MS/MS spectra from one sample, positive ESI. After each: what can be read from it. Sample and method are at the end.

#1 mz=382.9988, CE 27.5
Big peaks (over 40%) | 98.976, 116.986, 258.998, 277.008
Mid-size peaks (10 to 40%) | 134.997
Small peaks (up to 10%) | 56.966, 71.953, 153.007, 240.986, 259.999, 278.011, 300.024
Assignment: Unknown.

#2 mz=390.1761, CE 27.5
Big peaks (over 40%) | 105.070 [C8H9+], 133.065 [C9H9O+], 161.060 [C10H9O2+], 193.086 [C11H13O3+ loss of C6H15NO6]
Mid-size peaks (10 to 40%) | 85.029 [C4H5O2+], 97.029 [C5H5O2+], 115.055 [C9H7+], 125.096 [C8H13O+], 211.097 [C11H15O4+ loss of C6H13NO5]
Small peaks (up to 10%) | 55.019 [C3H3O+], 67.055 [C5H7+], 69.034 [C4H5O+], 70.066, 79.055 [C6H7+], 81.034 [C5H5O+], 86.097, 107.050 [C7H7O+], 127.039 [C6H7O3+]
Assignment: Ion formula C17H28NO9+; adduct and structure open.

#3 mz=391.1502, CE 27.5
Big peaks (over 40%) | 313.119 [C17H17N2O4+ loss of C2H6O3], 359.124 [C18H19N2O6+ loss of CH4O], 373.140 [C19H21N2O6+ loss of H2O]
Mid-size peaks (10 to 40%) | 211.087 [C13H11N2O+ loss of C6H12O6], 225.067 [C13H9N2O2+ loss of C6H14O5], 225.102 [C14H13N2O+ loss of C5H10O6], 239.118 [C15H15N2O+ loss of C4H8O6], 245.129 [C14H17N2O2+ loss of C5H6O5], 253.097 [C15H13N2O2+ loss of C4H10O5], 267.113 [C16H15N2O2+ loss of C3H8O5], 285.124 [C16H17N2O3+ loss of C3H6O4], 295.108 [C17H15N2O3+ loss of C2H8O4], 331.129 [C17H19N2O5+ loss of C2H4O2], 341.113 [C18H17N2O5+ loss of CH6O2], 391.151 [precursor]
Small peaks (up to 10%) | 166.087 [C9H12NO2+], 212.094, 257.128
Assignment: Likely formula C19H22N2O7 ([M+H]+, ion C19H23N2O7+).
Candidates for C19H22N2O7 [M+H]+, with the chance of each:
- Cc1c(C=O)[nH]c(Cc2[nH]c(C(=O)O)c(C)c2CCC(=O)O)c1CCC(=O)O, p=0.16
- none of these, p=0.84

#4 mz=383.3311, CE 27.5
Big peaks (over 40%) | 81.071 [C6H9+], 93.071 [C7H9+], 95.086 [C7H11+], 105.070 [C8H9+], 107.086 [C8H11+], 109.102 [C8H13+], 119.086 [C9H11+], 121.102 [C9H13+], 133.101 [C10H13+], 147.117 [C11H15+], 149.133 [C11H17+], 161.133 [C12H17+], 175.148 [C13H19+], 191.179 [C14H23+ loss of C13H20O], 383.331 [precursor]
Mid-size peaks (10 to 40%) | 67.055 [C5H7+], 91.055 [C7H7+], 135.117 [C10H15+]
Assignment: Ion formula C27H43O+; adduct and structure open.

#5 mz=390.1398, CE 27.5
Big peaks (over 40%) | 106.029 [C6H4NO+], 124.040 [C6H6NO2+], 268.082 [C12H14NO6+ loss of C4H10O4]
Mid-size peaks (10 to 40%) | 69.034 [C4H5O+], 78.035 [C5H4N+], 81.034 [C5H5O+], 85.029 [C4H5O2+], 109.029 [C6H5O2+], 250.071
Small peaks (up to 10%) | 53.039, 80.050, 96.045 [C5H6NO+], 97.029 [C5H5O2+], 99.044, 107.050, 127.039 [C6H7O3+], 232.060, 390.137 [precursor]
Assignment: Likely formula C16H23NO10 ([M+H]+, ion C16H24NO10+).
Candidates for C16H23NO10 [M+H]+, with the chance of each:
- O=C(OCC1OC(OCC(O)C(O)CO)C(O)C(O)C1O)c1cccnc1 (in silico), p=0.22
- none of these, p=0.78

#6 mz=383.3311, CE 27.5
Big peaks (over 40%) | 81.071 [C6H9+], 93.070 [C7H9+], 95.086 [C7H11+], 105.070 [C8H9+], 107.086 [C8H11+], 109.102 [C8H13+], 119.086 [C9H11+], 121.101 [C9H13+], 161.133 [C12H17+], 175.149 [C13H19+], 191.180 [C14H23+ loss of C13H20O], 383.332 [precursor]
Mid-size peaks (10 to 40%) | 67.055 [C5H7+], 91.055 [C7H7+], 133.101 [C10H13+], 135.117 [C10H15+], 147.117 [C11H15+], 149.133 [C11H17+]
Assignment: Ion formula C27H43O+; adduct and structure open. Class: Steroids and steroid derivatives.

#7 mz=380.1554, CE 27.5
Big peaks (over 40%) | 137.060 [C8H9O2+], 183.066 [C9H11O4+ loss of C6H15NO6]
Small peaks (up to 10%) | 55.019, 60.045, 72.082, 79.055, 81.071 [C6H9+], 85.029, 109.065 [C7H9O+], 120.081, 123.045 [C7H7O2+], 362.254
Assignment: Likely formula C15H22O10 ([M+NH4]+, ion C15H26NO10+).
Candidates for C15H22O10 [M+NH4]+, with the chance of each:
- Antirrhinoside, CC12OC1C(O)C1(O)C=COC(OC3OC(CO)C(O)C(O)C3O)C12, p=0.07
- catalpol, OCC1OC(OC2OC=CC3C(O)C4OC4(CO)C23)C(O)C(O)C1O, p=0.05
- none of these, p=0.88

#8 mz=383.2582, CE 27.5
Big peaks (over 40%) | 67.055 [C5H7+], 81.071 [C6H9+], 91.055 [C7H7+], 93.071 [C7H9+], 95.086 [C7H11+], 105.070 [C8H9+], 107.086 [C8H11+], 119.086 [C9H11+], 121.101 [C9H13+], 145.101 [C11H13+], 157.101 [C12H13+], 221.154 [C14H21O2+ loss of C11H14O], 383.258 [precursor]
Mid-size peaks (10 to 40%) | 109.102 [C8H13+], 131.086 [C10H11+], 133.101 [C10H13+], 151.076 [C9H11O2+], 165.091 [C10H13O2+]
Assignment: Ion formula C25H35O3+; adduct and structure open. Class: Prenol lipids.

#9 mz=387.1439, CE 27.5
Big peaks (over 40%) | 137.060 [C8H9O2+]
Mid-size peaks (10 to 40%) | 167.070 [C9H11O3+], 181.050 [C9H9O4+], 357.133 [C20H21O6+ loss of CH2O], 387.144 [precursor]
Small peaks (up to 10%) | 94.042, 117.070, 122.037, 143.049, 145.065, 151.039, 173.060, 207.138, 235.097
Assignment: Ion formula C21H23O7+; adduct and structure open.

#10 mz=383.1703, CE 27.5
Big peaks (over 40%) | 69.034 [C4H5O+], 81.071 [C6H9+], 91.055 [C7H7+], 93.071 [C7H9+], 105.070 [C8H9+], 107.086 [C8H11+], 133.102 [C10H13+], 135.117 [C10H15+], 261.149 [C16H21O3+ loss of C3H6O5]
Mid-size peaks (10 to 40%) | 79.055 [C6H7+], 85.029 [C4H5O2+], 95.086 [C7H11+], 119.086 [C9H11+], 121.102 [C9H13+], 145.101 [C11H13+], 147.117 [C11H15+], 163.112 [C11H15O+], 243.138 [C16H19O2+ loss of C3H8O6]
Assignment: Ion formula C19H27O8+; adduct and structure open.

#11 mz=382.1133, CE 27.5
Big peaks (over 40%) | 158.060 [C10H8NO+]
Mid-size peaks (10 to 40%) | 130.065 [C9H8N+], 176.071 [C10H10NO2+], 382.113 [precursor]
Small peaks (up to 10%) | 81.034 [C5H5O+], 85.029 [C4H5O2+], 87.009, 103.040 [C4H7O3+], 103.055 [C8H7+], 106.066 [C7H8N+], 107.050, 109.029 [C6H5O2+], 129.019, 134.060 [C8H8NO+], 144.081, 172.076, 188.071, 200.071 [C12H10NO2+ loss of C5H10O7]
Assignment: Precursor ion composition C17H20NO9+; no structure assigned.

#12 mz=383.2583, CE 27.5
Big peaks (over 40%) | 81.071 [C6H9+], 91.055 [C7H7+], 93.070 [C7H9+], 95.086 [C7H11+], 105.070 [C8H9+], 107.086 [C8H11+], 119.086 [C9H11+], 121.102 [C9H13+], 151.076 [C9H11O2+], 157.101 [C12H13+], 221.154 [C14H21O2+ loss of C11H14O], 383.258 [precursor]
Mid-size peaks (10 to 40%) | 67.055 [C5H7+], 79.055 [C6H7+], 123.081 [C8H11O+], 145.101 [C11H13+], 147.081 [C10H11O+], 165.091 [C10H13O2+]
Assignment: Likely formula C25H34O3 ([M+H]+, ion C25H35O3+). Class: Prenol lipids.
Candidates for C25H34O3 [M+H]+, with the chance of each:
- 5,6-epoxy-3-hydroxy-5,6-dihydro-12'-apo-beta-caroten-12'-al, CC(C=O)=CC=CC=C(C)C=CC=C(C)C=CC12OC1(C)CC(O)CC2(C)C, p=0.25
- CC(C=O)=CC=CC=C(C)C=CC=C(C)C=C=C1C(C)(C)CC(O)CC1(C)O, p=0.04
- CC(C=CC=C(C)C=CC1=C(C)C(=O)C(O)CC1(C)C)=CC=CC=C(C)CO (in silico), p=0.03
- none of these, p=0.68

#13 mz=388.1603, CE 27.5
Big peaks (over 40%) | 69.034 [C4H5O+], 85.029 [C4H5O2+], 97.029 [C5H5O2+], 127.039 [C6H7O3+], 145.050 [C6H9O4+], 231.050 [C9H11O7+ loss of C8H15NO2]
Mid-size peaks (10 to 40%) | 81.034 [C5H5O+], 87.008 [C3H3O3+], 99.045 [C5H7O2+], 105.019 [C3H5O4+], 109.029 [C6H5O2+], 249.061 [C9H13O8+ loss of C8H13NO]
Small peaks (up to 10%) | 53.039 [C4H5+], 57.034 [C3H5O+], 71.050 [C4H7O+], 87.045 [C4H7O2+], 105.070 [C8H9+], 137.060 [C8H9O2+]
Assignment: Likely formula C17H22O9 ([M+NH4]+, ion C17H26NO9+). Class: Organooxygen compounds.
Candidates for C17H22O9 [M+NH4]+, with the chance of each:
- O=C(O)CC(=O)OCC1OC(OCCc2ccccc2)C(O)C(O)C1O (in silico), p=0.19
- none of these, p=0.81

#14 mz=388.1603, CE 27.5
Big peaks (over 40%) | 85.029 [C4H5O2+], 105.019 [C3H5O4+], 127.039 [C6H7O3+]
Mid-size peaks (10 to 40%) | 69.034 [C4H5O+], 81.034 [C5H5O+], 87.008 [C3H3O3+], 97.029 [C5H5O2+], 99.045 [C5H7O2+], 109.029 [C6H5O2+], 145.050 [C6H9O4+], 159.029 [C6H7O5+], 231.050 [C9H11O7+ loss of C8H15NO2]
Small peaks (up to 10%) | 53.039 [C4H5+], 55.019 [C3H3O+], 61.029 [C2H5O2+], 73.029 [C3H5O2+], 105.070 [C8H9+], 249.061 [C9H13O8+ loss of C8H13NO]
Assignment: Likely formula C17H22O9 ([M+NH4]+, ion C17H26NO9+). Class: Organooxygen compounds.
Candidates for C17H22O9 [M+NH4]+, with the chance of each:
- O=C(O)CC(=O)OCC1OC(OCCc2ccccc2)C(O)C(O)C1O (in silico), p=0.15
- none of these, p=0.85

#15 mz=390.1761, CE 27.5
Big peaks (over 40%) | 105.070 [C8H9+], 133.065 [C9H9O+], 161.060 [C10H9O2+], 193.086 [C11H13O3+ loss of C6H15NO6]
Mid-size peaks (10 to 40%) | 85.029 [C4H5O2+], 125.096, 211.096 [C11H15O4+ loss of C6H13NO5]
Small peaks (up to 10%) | 69.034, 79.055 [C6H7+], 81.034, 91.055 [C7H7+], 97.029, 103.055 [C8H7+], 115.054 [C9H7+], 118.042, 119.049 [C8H7O+], 127.039 [C6H7O3+], 149.060 [C9H9O2+]
Assignment: C17H24O9, [M+NH4]+: Syringin or an isomer (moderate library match). COc1cc(C=CCO)cc(OC)c1OC1OC(CO)C(O)C(O)C1O. (Organooxygen compounds).

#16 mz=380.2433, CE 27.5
Big peaks (over 40%) | 59.050 [C3H7O+], 105.070 [C8H9+], 161.060 [C10H9O2+]
Mid-size peaks (10 to 40%) | 67.055 [C5H7+], 69.071 [C5H9+], 79.055 [C6H7+], 81.071 [C6H9+], 91.055 [C7H7+], 95.086 [C7H11+], 107.086 [C8H11+], 109.102 [C8H13+], 119.085 [C9H11+], 123.117 [C9H15+], 133.065 [C9H9O+], 143.086 [C11H11+], 145.102 [C11H13+], 295.169, 380.243 [precursor]
Assignment: Likely formula C21H30O5 ([M+NH4]+, ion C21H34NO5+).
Candidates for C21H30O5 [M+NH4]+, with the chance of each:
- Kamebacetal A, C=C1C(=O)C23C4CC5C(C)(C)CCC(O)C5(C(OC)O4)C2CCC1C3O, p=0.18
- none of these, p=0.82

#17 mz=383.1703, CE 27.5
Big peaks (over 40%) | 69.034 [C4H5O+], 81.071 [C6H9+], 85.029 [C4H5O2+], 91.055 [C7H7+], 93.071 [C7H9+], 105.070 [C8H9+], 107.086 [C8H11+], 135.117 [C10H15+], 261.149 [C16H21O3+ loss of C3H6O5]
Mid-size peaks (10 to 40%) | 87.008 [C3H3O3+], 95.086 [C7H11+], 119.086 [C9H11+], 121.102 [C9H13+], 133.101 [C10H13+], 147.117 [C11H15+], 163.112 [C11H15O+], 165.128 [C11H17O+], 243.138 [C16H19O2+ loss of C3H8O6]
Assignment: Ion formula C19H27O8+; adduct and structure open.

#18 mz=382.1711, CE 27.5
Big peaks (over 40%) | 99.081 [C6H11O+]
Mid-size peaks (10 to 40%) | 60.045, 85.029 [C4H5O2+], 97.029 [C5H5O2+], 127.039 [C6H7O3+], 204.175
Small peaks (up to 10%) | 69.034 [C4H5O+], 70.066, 72.082, 81.034 [C5H5O+], 81.071 [C6H9+], 86.097, 87.008 [C3H3O3+], 105.019 [C3H5O4+], 109.029 [C6H5O2+], 117.091 [C6H13O2+], 145.050 [C6H9O4+], 147.044 [C9H7O2+]
Assignment: Likely formula C15H24O10 ([M+NH4]+, ion C15H28NO10+).

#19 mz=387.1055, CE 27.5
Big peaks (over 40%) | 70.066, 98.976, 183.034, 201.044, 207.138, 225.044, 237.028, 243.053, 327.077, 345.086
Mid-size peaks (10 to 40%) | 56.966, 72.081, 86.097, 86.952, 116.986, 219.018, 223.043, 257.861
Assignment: Not annotated.

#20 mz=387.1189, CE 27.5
Big peaks (over 40%) | 148.039 [C8H6NO2+], 283.108 [C16H15N2O3+ loss of C3H4O4]
Mid-size peaks (10 to 40%) | 65.039 [C5H5+], 120.045 [C7H6NO+], 137.060 [C8H9O2+], 166.050 [C8H8NO3+], 255.113 [C15H15N2O2+ loss of C4H4O5], 369.108 [C19H17N2O6+ loss of H2O]
Small peaks (up to 10%) | 92.050 [C6H6N+], 108.081, 122.060 [C7H8NO+], 136.076 [C8H10NO+], 148.076 [C9H10NO+], 167.071 [C9H11O3+], 181.050, 227.118 [C14H15N2O+ loss of C5H4O6], 301.118 [C16H17N2O4+ loss of C3H2O3], 357.134
Assignment: Ion formula C19H19N2O7+; adduct and structure open.

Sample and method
Study organism: Perilla frutescens
MS platform: Q Exactive
Dataset: Reference metabolome of Perilla frutescens, several tissues, redundant spectra removed
